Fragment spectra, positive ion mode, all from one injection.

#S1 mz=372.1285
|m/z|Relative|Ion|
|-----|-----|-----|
|117.0339|42|C8H5O+|
|135.0425|83||
|145.0284|129|C9H5O2+|
|146.0324|18||
|163.0386|1000|C9H7O3+|
|164.0416|104||
|165.0453|21||
|177.0577|79||
|193.0487|97|C10H9O4+|
|273.0272|27||
Assignment: C16H22NO9+; most likely C16H18O9 as [M+NH4]+. No structure assigned. Class: Cinnamic acids and derivatives. It comes off at 2.0 min.
Structure candidates for C16H18O9 [M+NH4]+, most likely first: 0.10 Chlorogenic Acid, O=C(C=Cc1ccc(O)c(O)c1)OC1CC(O)(C(=O)O)CC(O)C1O | 0.90 none of these

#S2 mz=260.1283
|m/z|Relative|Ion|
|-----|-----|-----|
|89.0377|32|C7H5+|
|117.0340|99|C8H5O+|
|135.0448|61|C8H7O2+|
|145.0286|428|C9H5O2+|
|146.0317|44||
|147.0430|78|C9H7O2+ coumaroyl acylium|
|163.0392|245|C9H7O3+ caffeoyl acylium|
|175.0388|1000|C10H7O3+ (loss of C5H11N)|
|176.0418|93||
|260.1291|150|C15H18NO3+ (precursor)|
Assignment: Ilepcimide, C15H17NO3, [M+H]+, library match (level 2). SMILES O=C(C=Cc1ccc2c(c1)OCO2)N1CCCCC1. Compound class: Phenylpropanoids and polyketides > Cinnamic acids and derivatives. It comes off at 5.5 min.

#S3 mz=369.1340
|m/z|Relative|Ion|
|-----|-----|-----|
|117.0337|104|C8H5O+|
|145.0284|638|C9H5O2+|
|146.0329|69||
|149.0586|80||
|151.0756|49|C9H11O2+|
|161.0597|116|C10H9O2+|
|177.0546|1000|C10H9O3+|
|178.0568|90||
|253.0864|130|C16H13O3+|
|285.1122|123|C17H17O4+ (loss of C4H4O2)|
Assignment: Putatively curcumin (C21H20O6, [M+H]+): COc1cc(C=CC(=O)CC(=O)C=Cc2ccc(O)c(OC)c2)ccc1O Could also be COc1cc(C=CC(=O)C=C(O)C=Cc2ccc(O)c(OC)c2)ccc1O. Belongs to Diarylheptanoids. It comes off at 5.1 min.

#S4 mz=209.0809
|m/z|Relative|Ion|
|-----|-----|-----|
|103.0539|109|C8H7+|
|107.0493|121|C7H7O+|
|135.0800|183|C9H11O+ (loss of C2H2O3)|
|139.0749|125|C8H11O2+ (loss of C3H2O2)|
|148.0514|143|C9H8O2+•|
|163.0754|1000|C10H11O2+ (loss of CH2O2)|
|164.0467|134|C9H8O3+•|
|164.0786|76||
|191.0703|562|C11H11O3+ (loss of H2O)|
|207.0651|100||
Assignment: C11H13O4+; most likely C11H12O4 as [M+H]+. No structure assigned. Class: Benzopyrans. It comes off at 5.3 min.

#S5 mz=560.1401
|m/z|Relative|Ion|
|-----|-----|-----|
|141.0180|96|C6H5O4+|
|145.0282|117|C9H5O2+|
|163.0387|1000|C9H7O3+|
|164.0422|99||
|169.0125|778|C7H5O5+|
|170.0165|82||
|177.0544|640|C10H9O3+|
|178.0587|72||
|195.0674|53||
|349.0598|100||
Assignment: C26H26NO13+; most likely C26H22O13 as [M+NH4]+. No structure assigned. It comes off at 4.4 min.

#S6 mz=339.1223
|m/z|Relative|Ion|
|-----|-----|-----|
|117.0332|134|C8H5O+|
|119.0490|216|C8H7O+|
|145.0291|739|C9H5O2+|
|147.0435|1000|C9H7O2+ coumaroyl acylium|
|148.0462|96||
|177.0544|876|C10H9O3+ feruloyl acylium|
|178.0576|96||
|195.0801|99|C14H11O+|
|223.0733|166||
|255.1011|146|C16H15O3+ (loss of C4H4O2)|
Assignment: Level 2: Demethoxycurcumin | C20H18O5 | [M+H]+ | COc1cc(C=CC(=O)CC(=O)C=Cc2ccc(O)cc2)ccc1O. Belongs to Diarylheptanoids. It comes off at 5.1 min.

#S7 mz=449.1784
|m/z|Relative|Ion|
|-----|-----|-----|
|135.0806|45|C9H11O+|
|145.1021|27||
|147.1176|33||
|151.0391|37||
|287.0542|326||
|287.1256|1000|C15H20NaO4+|
|288.0579|69||
|288.1321|134|C15H21NaO4+•|
|289.1300|31||
|449.1777|274|C21H30NaO9+ (precursor)|
Assignment: C21H30NaO9+; most likely C21H30O9 as [M+Na]+. No structure assigned. It comes off at 3.8 min.

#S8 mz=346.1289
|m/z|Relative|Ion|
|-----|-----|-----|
|131.0848|206|C10H11+|
|195.0821|349||
|219.0822|337||
|227.0713|119||
|237.0913|499|C16H13O2+|
|254.1170|254|C16H16NO2+ (loss of C2H4O4)|
|283.1003|204||
|287.0909|397|C16H15O5+ (loss of C2H5NO)|
|300.1230|1000|C17H18NO4+ (loss of CH2O2)|
|301.1287|128||
Assignment: C18H20NO6+; most likely C18H19NO6 as [M+H]+. No structure assigned. Class: Carboxylic acids and derivatives. It comes off at 2.9 min.

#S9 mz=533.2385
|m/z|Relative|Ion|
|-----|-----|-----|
|95.0133|168|C5H3O2+|
|161.0592|1000|C10H9O2+|
|177.0548|405|C10H9O3+|
|197.0965|169|C14H13O+|
|243.1001|214||
|321.1848|160|C22H25O2+|
|349.1782|159|C23H25O3+|
|367.1900|177|C23H27O4+|
|369.2060|232|C23H29O4+|
|395.1826|167||
Assignment: C28H37O10+; most likely C28H36O10 as [M+H]+. No structure assigned. It comes off at 4.3 min.
Structure candidates for C28H36O10 [M+H]+, most likely first: 0.48 Nomilinic acid, CC(=O)OC(CC(=O)O)C1(C)C(C(C)(C)O)CC(=O)C2(C)C1CCC1(C)C(c3ccoc3)OC(=O)C3OC312 | 0.06 CC(=O)OC(C)(C)C1C(=O)CC2(C)C(CCC3(C)C(c4ccoc4)OC(=O)C4OC432)C1(C)C(O)CC(=O)O | 0.05 CC(=O)OC1CC2C(C)(C)OC(=O)CC(O)C2(C)C2C(O)CC3(C)C(c4ccoc4)OC(=O)C4OC43C12C | 0.41 none of these

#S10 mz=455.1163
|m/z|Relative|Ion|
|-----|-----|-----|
|127.0388|65|C6H7O3+|
|149.0211|105|C6H6NaO3+|
|267.0835|43|C11H16NaO6+|
|311.0744|58||
|329.0845|310|C12H18NaO9+|
|330.0884|43||
|353.0844|37|C14H18NaO9+|
|393.1164|87|C17H22NaO9+ (loss of CH2O3)|
|395.0947|107|C16H20NaO10+ (loss of C2H4O2)|
|455.1164|1000|C18H24NaO12+ (precursor)|
Assignment: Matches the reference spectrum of Licoagroside B. Formula C18H24O12, ion [M+Na]+, structure Cc1occc(=O)c1OC1OC(COC(=O)CC(C)(O)CC(=O)O)C(O)C(O)C1O. A positional isomer or stereoisomer could give the same spectrum. Class: Saccharolipids. It comes off at 3.1 min.

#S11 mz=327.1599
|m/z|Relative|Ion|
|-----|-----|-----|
|122.0367|61||
|131.0494|145|C9H7O+|
|133.0651|183|C9H9O+|
|135.0792|69||
|137.0599|1000|C8H9O2+|
|138.0619|111||
|145.0638|103|C10H9O+|
|151.0760|141|C9H11O2+|
|163.0752|360|C10H11O2+|
|175.0743|76|C11H11O2+|
Assignment: Ion formula C20H23O4+; adduct and structure open. It comes off at 3.7 min.

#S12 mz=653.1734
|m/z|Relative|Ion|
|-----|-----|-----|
|97.0278|20||
|103.0374|23||
|109.0281|20||
|127.0387|112|C6H7O3+|
|145.0503|46|C6H9O4+|
|187.0613|20||
|332.0536|51||
|347.0765|1000|C17H15O8+|
|348.0798|202||
|349.0834|33||
Assignment: Ion formula C29H33O17+; adduct and structure open. It comes off at 4.2 min.

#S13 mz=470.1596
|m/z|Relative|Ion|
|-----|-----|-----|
|103.0552|128||
|131.0491|1000|C9H7O+|
|132.0519|101||
|162.0227|94|C5H8NO3S+|
|163.0748|232|C10H11O2+|
|179.0480|125||
|233.0571|72||
|265.1109|33||
|308.0907|73||
|325.1310|36||
Assignment: C20H28N3O8S+; most likely C20H27N3O8S as [M+H]+. No structure assigned. Class: Carboxylic acids and derivatives. It comes off at 3.6 min.
Structure candidates for C20H27N3O8S [M+H]+, most likely first: 0.23 COc1cc(C=CCSCC(NC(=O)CCC(N)C(=O)O)C(=O)NCC(=O)O)ccc1O | 0.05 COc1cc(C=CCNC(CCC(=O)NC(CS)C(=O)NCC(=O)O)C(=O)O)ccc1O (in silico) | 0.72 none of these

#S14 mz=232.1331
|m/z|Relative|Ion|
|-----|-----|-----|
|86.0976|40||
|91.0541|164|C7H7+|
|112.0754|39||
|119.0492|303|C8H7O+|
|119.0854|32||
|135.0797|26||
|137.0963|47|C9H13O+ (loss of C5H5NO)|
|147.0440|1000|C9H7O2+ (loss of C5H11N)|
|148.0477|52||
|232.1328|174|C14H18NO2+ (precursor)|
Assignment: Ion formula C14H18NO2+; adduct and structure open. Class: Cinnamic acids and derivatives. It comes off at 4.8 min.

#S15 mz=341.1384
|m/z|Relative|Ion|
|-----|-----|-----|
|91.0539|119|C7H7+|
|103.0550|119|C8H7+|
|119.0484|312|C8H7O+|
|131.0491|221|C9H7O+|
|147.0436|298|C9H7O2+|
|151.0749|200|C9H11O2+|
|162.0672|248|C10H10O2+•|
|219.0802|157|C16H11O+|
|309.1116|1000|C19H17O4+ (loss of CH4O)|
|310.1181|180||
Assignment: Ion formula C20H21O5+; adduct and structure open. It comes off at 4.9 min.

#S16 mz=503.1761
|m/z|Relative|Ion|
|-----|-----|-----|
|85.0283|45|C4H5O2+|
|129.0542|27||
|149.0603|19||
|167.0696|27||
|177.0543|127|C10H9O3+|
|193.0497|480|C10H9O4+|
|194.0529|55||
|195.0654|1000|C10H11O4+|
|196.0687|122||
|357.1164|34||
Assignment: C22H31O13+; most likely C22H30O13 as [M+H]+. No structure assigned. It comes off at 3.3 min.
Structure candidates for C22H30O13 [M+H]+, most likely first: 0.20 C=CC1C2=CCOC(=O)C2=COC1OC1OC(COC2OC(C)C(O)C(O)C2O)C(O)C(O)C1O (in silico) | 0.05 Clemomandshuricoside B, COc1cc(C=CC(=O)OC2OC(COC3OC(C)C(O)C(O)C3O)C(O)C(O)C2O)ccc1O | 0.75 none of these

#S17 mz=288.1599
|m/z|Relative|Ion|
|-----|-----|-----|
|115.0545|97|C9H7+|
|137.0594|373|C8H9O2+|
|143.0491|142|C10H7O+|
|160.0514|88||
|171.0436|165|C11H7O2+|
|175.0752|93|C11H11O2+|
|188.0470|89||
|203.0704|1000|C12H11O3+ (loss of C5H11N)|
|204.0739|111||
|288.1597|124|C17H22NO3+ (precursor)|
Assignment: Ion formula C17H22NO3+; adduct and structure open. Class: Phenols. It comes off at 5.3 min.

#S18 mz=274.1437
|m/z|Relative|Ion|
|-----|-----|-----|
|115.0545|219|C9H7+|
|123.0433|210|C7H7O2+|
|133.0649|168|C9H9O+|
|143.0479|169||
|147.0439|316|C9H7O2+|
|151.1000|96||
|161.0597|273|C10H9O2+|
|171.0450|151||
|189.0542|1000|C11H9O3+ (loss of C5H11N)|
|274.1430|194|C16H20NO3+ (precursor)|
Assignment: Ion formula C16H20NO3+; adduct and structure open. It comes off at 4.8 min.

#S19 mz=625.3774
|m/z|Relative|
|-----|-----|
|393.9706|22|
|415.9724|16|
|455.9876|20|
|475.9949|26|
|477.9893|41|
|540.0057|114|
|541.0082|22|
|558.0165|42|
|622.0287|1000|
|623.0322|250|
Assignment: Unassigned. It comes off at 4.7 min.

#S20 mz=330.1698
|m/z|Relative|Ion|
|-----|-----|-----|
|117.0322|89||
|145.0285|474|C9H5O2+|
|149.0605|172|C9H9O2+|
|152.1062|67|C9H14NO+|
|177.0547|1000|C10H9O3+|
|178.0574|62||
|180.1015|83|C10H14NO2+|
|185.0593|125|C12H9O2+|
|213.0565|77||
|245.0814|181|C14H13O4+ (loss of C5H11N)|
Assignment: Ion formula C19H24NO4+; adduct and structure open. Class: Cinnamic acids and derivatives. It comes off at 5.1 min.

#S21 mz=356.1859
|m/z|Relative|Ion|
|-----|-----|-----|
|149.0606|102||
|177.0550|262|C10H9O3+|
|195.0654|369|C10H11O4+|
|257.1181|112|C16H17O3+ (loss of C5H9NO)|
|279.1015|73|C18H15O3+ (loss of C3H11NO)|
|280.1101|213|C18H16O3+•|
|285.1129|179|C17H17O4+ (loss of C4H9N)|
|296.1050|145|C18H16O4+•|
|311.1273|173|C19H19O4+ (loss of C2H7N)|
|356.1859|1000|C21H26NO4+ (precursor)|
Assignment: Tentative composition C21H26NO4+. It comes off at 3.4 min.

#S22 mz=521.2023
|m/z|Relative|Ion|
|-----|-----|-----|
|103.0539|115|C8H7+|
|131.0488|1000|C9H7O+|
|132.0515|107||
|133.0645|64|C9H9O+|
|137.0590|54|C8H9O2+|
|161.0598|197|C10H9O2+|
|162.0631|27||
|163.0753|231|C10H11O2+|
|164.0791|34||
|519.2391|26||
Assignment: Ion formula C26H33O11+; adduct and structure open. It comes off at 3.3 min.

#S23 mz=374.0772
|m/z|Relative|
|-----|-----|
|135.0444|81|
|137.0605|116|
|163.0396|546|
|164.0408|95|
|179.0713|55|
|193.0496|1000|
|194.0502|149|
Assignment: Not annotated. It comes off at 2.4 min.

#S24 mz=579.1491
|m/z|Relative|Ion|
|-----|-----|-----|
|175.0368|157||
|340.0565|239|C18H12O7+•|
|355.0844|180||
|367.0831|153||
|368.0936|198||
|482.1005|1000|C28H18O8+•|
|483.1054|432||
|525.1182|486|C30H21O9+ (loss of 3 H2O)|
|543.1291|771|C30H23O10+ (loss of 2 H2O)|
|544.1313|374||
Assignment: C30H27O12+; most likely C30H26O12 as [M+H]+. No structure assigned. It comes off at 4.9 min.
Structure candidates for C30H26O12 [M+H]+, most likely first: 0.15 COc1cc(O)c(C(=O)O)c(-c2c(C)cc(O)c(O)c2-c2c(O)c(O)cc(C)c2-c2cc(OC)cc(O)c2C(=O)O)c1 | 0.13 COc1cc(C=CC(=O)O)cc(C(=Cc2cc(OC)c(O)c(-c3cc(C=CC(=O)O)cc(OC)c3O)c2)C(=O)O)c1O | 0.72 none of these

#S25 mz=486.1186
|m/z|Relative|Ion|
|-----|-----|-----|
|145.0604|1000|C5H9N2O3+|
|146.0634|119||
|163.0394|119|C9H7O3+|
|179.0163|129|C9H7O2S+|
|195.0117|231|C9H7O3S+|
|199.0700|236||
|207.0108|126|C10H7O3S+|
|211.0724|208||
|264.0296|139||
|411.0825|135||
Assignment: C19H24N3O10S+; most likely C19H23N3O10S as [M+H]+. No structure assigned. Class: Carboxylic acids and derivatives. It comes off at 2.0 min.
Structure candidates for C19H23N3O10S [M+H]+, most likely first: 0.30 NC(CCC(=O)NC(CSC(=Cc1ccc(O)c(O)c1)C(=O)O)C(=O)NCC(=O)O)C(=O)O | 0.18 NC(CCC(=O)NC(CSc1c(C=CC(=O)O)ccc(O)c1O)C(=O)NCC(=O)O)C(=O)O | 0.52 none of these

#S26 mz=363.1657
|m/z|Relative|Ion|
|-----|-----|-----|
|109.0281|50|C6H5O2+|
|109.1013|309|C8H13+|
|110.1038|32||
|125.0608|54||
|137.0956|1000|C9H13O+|
|138.0984|92||
|155.1060|76|C9H15O2+|
|165.0911|373|C10H13O2+|
|183.1015|50|C10H15O3+|
|327.1461|43||
Assignment: Ion formula C16H27O9+; adduct and structure open. It comes off at 3.4 min.

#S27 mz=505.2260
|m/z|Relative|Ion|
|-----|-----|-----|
|139.0384|34|C7H7O3+|
|147.0444|32|C9H7O2+|
|177.0541|27|C10H9O3+|
|194.0496|24||
|335.0962|139|C13H19O10+|
|336.1000|28||
|503.2108|118||
|505.2248|1000|C21H38NaO12+ (precursor)|
Assignment: C21H38NaO12+; most likely C21H38O12 as [M+Na]+. No structure assigned. It comes off at 3.1 min.
Structure candidates for C21H38O12 [M+Na]+, most likely first: 0.10 CC(C)(O)C1CCC(C)(OC2OC(COC3OCC(O)C(O)C3O)C(O)C(O)C2O)C(O)C1 | 0.90 none of these

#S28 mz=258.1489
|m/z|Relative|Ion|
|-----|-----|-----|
|107.0489|103|C7H7O+|
|117.0698|159|C9H9+|
|131.0487|95|C9H7O+|
|145.0644|232|C10H9O+|
|151.0983|74||
|152.1061|81|C9H14NO+|
|155.0602|278||
|173.0598|1000|C11H9O2+ (loss of C5H11N)|
|174.0641|109||
|258.1494|133|C16H20NO2+ (precursor)|
Assignment: Ion formula C16H20NO2+; adduct and structure open. It comes off at 5.2 min.

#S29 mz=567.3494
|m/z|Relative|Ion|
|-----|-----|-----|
|224.1044|325||
|242.1139|1000|C10H16N3O4+|
|258.1428|183|C9H18N6O3+•|
|327.2025|864|C15H27N4O4+|
|328.2057|194||
|355.1979|931|C16H27N4O5+|
|426.2733|333|C25H36N3O3+|
|454.2658|718|C21H36N5O6+|
|539.3534|199|C26H47N6O6+ (loss of CO)|
|567.3518|406|C27H47N6O7+ (precursor)|
Assignment: C27H47N6O7+; most likely C27H46N6O7 as [M+H]+. No structure assigned. Class: Carboxylic acids and derivatives. It comes off at 4.7 min.
Structure candidates for C27H46N6O7 [M+H]+, most likely first: 0.09 Cyclo(glycylleucylvalylleucylprolylseryl), CC(C)CC1N=C(O)C(C(C)C)N=C(O)C(CC(C)C)N=C(O)CN=C(O)C(CO)N=C(O)C2CCCN2C1=O | 0.06 CCC(C)C1NC(=O)CNC(=O)C(CO)NC(=O)C2CCCN2C(=O)C(C(C)CC)NC(=O)C(C(C)C)NC1=O (in silico) | 0.85 none of these

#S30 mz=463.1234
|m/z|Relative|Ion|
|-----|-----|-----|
|313.0706|894|C17H13O6+|
|314.0753|165||
|339.0874|106|C19H15O6+|
|343.0815|1000|C18H15O7+|
|344.0851|238||
|353.1029|171|C20H17O6+|
|367.0816|333|C20H15O7+ (loss of C2H8O4)|
|379.0806|174|C21H15O7+ (loss of CH8O4)|
|409.0916|194|C22H17O8+ (loss of 3 H2O)|
|427.1047|155||
Assignment: Ion formula C22H23O11+; adduct and structure open. Class: Flavonoids. It comes off at 3.9 min.

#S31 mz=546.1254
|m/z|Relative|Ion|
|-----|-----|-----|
|123.0069|40||
|135.0443|38|C8H7O2+|
|141.0191|64|C6H5O4+|
|145.0269|39||
|163.0390|1000|C9H7O3+ caffeoyl acylium|
|164.0421|103||
|169.0133|581|C7H5O5+|
|170.0170|45||
|227.0158|26||
|349.0563|56|C16H13O9+|
Assignment: Level 2: 3,4-bis[[(E)-3-(3,4-dihydroxyphenyl)prop-2-enoyl]oxy]-3,4-dihydro-2H-pyran-2,6-dicarboxylic acid | C25H20O13 | [M+NH4]+ | O=C(C=Cc1ccc(O)c(O)c1)OC1C=C(C(=O)O)OC(C(=O)O)C1OC(=O)C=Cc1ccc(O)c(O)c1. Class: Carboxylic acids and derivatives. It comes off at 4.0 min.

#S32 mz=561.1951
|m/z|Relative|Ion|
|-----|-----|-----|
|131.0478|37||
|137.0588|21|C8H9O2+|
|202.0612|33||
|219.0633|33|C10H12NaO4+|
|351.1053|92|C15H20NaO8+|
|352.1079|17||
|365.1191|105|C16H22NaO8+|
|399.1419|226|C20H24NaO7+|
|400.1408|45||
|561.1946|1000|C26H34NaO12+ (precursor)|
Assignment: C26H34NaO12+; most likely C26H34O12 as [M+Na]+. No structure assigned. Class: Lignan glycosides. It comes off at 3.3 min.
Structure candidates for C26H34O12 [M+Na]+, most likely first: 0.45 Citrusin A, COc1cc(C=CCO)ccc1OC(CO)C(O)c1ccc(OC2OC(CO)C(O)C(O)C2O)c(OC)c1 | 0.04 COc1cc(C(O)C(COC2OC(CO)C(O)C(O)C2O)Oc2ccc(C=CCO)cc2OC)ccc1O | 0.03 COc1ccc(C=CCO)cc1OC(CO)C(O)c1ccc(OC2OC(CO)C(O)C(O)C2O)c(OC)c1 | 0.48 none of these

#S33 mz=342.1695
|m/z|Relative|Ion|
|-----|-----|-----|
|205.0620|52||
|233.0585|147||
|237.0917|172|C16H13O2+|
|250.0616|40||
|265.0852|1000|C17H13O3+ (loss of C3H11NO)|
|266.0895|170||
|282.0897|77||
|297.1121|452|C18H17O4+ (loss of C2H7N)|
|298.1163|106||
|342.1721|74|C20H24NO4+ (precursor)|
Assignment: C20H24NO4+; most likely C20H24NO4 as [M]+. No structure assigned. Class: Aporphines. It comes off at 3.5 min.
Structure candidates, most likely first: 0.19 Magnoflorine, COc1cc2c3c(c1[O-])-c1c(ccc(OC)c1O)CC3[N+](C)(C)CC2 as [M+H]+ | 0.04 COc1cc2c(cc1O)CC1c3c(cc(O)c(OC)c3-2)CC[N+]1(C)C as [M]+ | 0.04 CCN1CCc2cc(OC)c(O)c3c2C1Cc1cc(O)c(OC)cc1-3 as [M+H]+ | 0.03 CCN1CCc2cc(O)c(OC)c3c2C1Cc1cc(O)c(OC)cc1-3 as [M+H]+ | 0.03 COc1cc2c(cc1O)-c1c(O)c(OC)cc3c1C(C2)[N+](C)(C)CC3 as [M]+ (in silico) | 0.67 none of these

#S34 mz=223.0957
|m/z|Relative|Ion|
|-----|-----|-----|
|146.0725|141|C10H10O+•|
|147.0444|123|C9H7O2+ (loss of C3H8O2)|
|147.0810|127|C10H11O+ (loss of C2H4O3)|
|161.0578|120||
|162.0678|210|C10H10O2+•|
|177.0548|164||
|177.0910|1000|C11H13O2+ (loss of CH2O2)|
|190.0617|162|C11H10O3+•|
|205.0856|861|C12H13O3+ (loss of H2O)|
|206.0576|264||
Assignment: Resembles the [M+H]+ spectrum of 6-hydroxy-8-methoxy-3-methyl-3,4-dihydroisocoumarin (COc1cc(O)cc2c1C(=O)OC(C)C2, m/z 209.0808); the precursor differs by +CH2. Likely C12H14O4, observed as [M+H]+. The link is tentative. It comes off at 4.4 min.

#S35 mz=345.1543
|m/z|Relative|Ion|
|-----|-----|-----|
|85.0289|82|C4H5O2+|
|109.1021|285||
|121.0651|90|C8H9O+|
|135.0797|436|C9H11O+|
|137.0961|1000|C9H13O+|
|139.0754|795|C8H11O2+|
|140.0800|74||
|165.0916|431|C10H13O2+|
|181.0860|75|C10H13O3+|
|183.1045|102||
Assignment: Ion formula C16H25O8+; adduct and structure open. It comes off at 3.4 min.

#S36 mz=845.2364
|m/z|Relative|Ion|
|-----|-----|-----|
|109.0287|17||
|127.0387|102|C6H7O3+|
|145.0491|47|C6H9O4+|
|187.0603|20||
|253.0715|16||
|271.0826|53||
|377.0870|1000|C18H17O9+|
|378.0910|231||
|379.0925|40||
|415.1217|15||
Assignment: Ion formula C36H45O23+; adduct and structure open. It comes off at 4.0 min.

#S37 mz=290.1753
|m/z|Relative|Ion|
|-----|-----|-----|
|112.0762|28||
|122.0364|43||
|137.0598|1000|C8H9O2+|
|138.0625|79||
|138.0913|143|C8H12NO+|
|152.1072|21||
|153.1148|34||
|154.1229|51|C9H16NO+|
|163.0742|22||
|290.1748|245|C17H24NO3+ (precursor)|
Assignment: Ion formula C17H24NO3+; adduct and structure open. Class: Phenols. It comes off at 5.2 min.

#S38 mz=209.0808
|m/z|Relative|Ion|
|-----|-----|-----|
|103.0537|108|C8H7+|
|105.0709|113||
|107.0487|107|C7H7O+|
|132.0568|93||
|135.0807|295|C9H11O+ (loss of C2H2O3)|
|139.0751|143|C8H11O2+ (loss of C3H2O2)|
|148.0518|140|C9H8O2+•|
|163.0756|1000|C10H11O2+ (loss of CH2O2)|
|164.0778|113||
|191.0706|526|C11H11O3+ (loss of H2O)|
Assignment: C11H13O4+; most likely C11H12O4 as [M+H]+. No structure assigned. Class: Benzopyrans. It comes off at 3.6 min.

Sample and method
Source given for the study: food metagenome
Acquired on: maXis
Study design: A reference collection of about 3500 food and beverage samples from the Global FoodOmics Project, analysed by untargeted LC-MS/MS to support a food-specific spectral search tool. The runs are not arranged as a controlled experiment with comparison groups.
Sample metadata: extract: ethanol; method: C18 RP-UHPLC, Bruker maXis Impact Q-TOF, positive mode LC-MS/MS; material: food and beverage
Study: Global Foodomics dataset 3500
Accession: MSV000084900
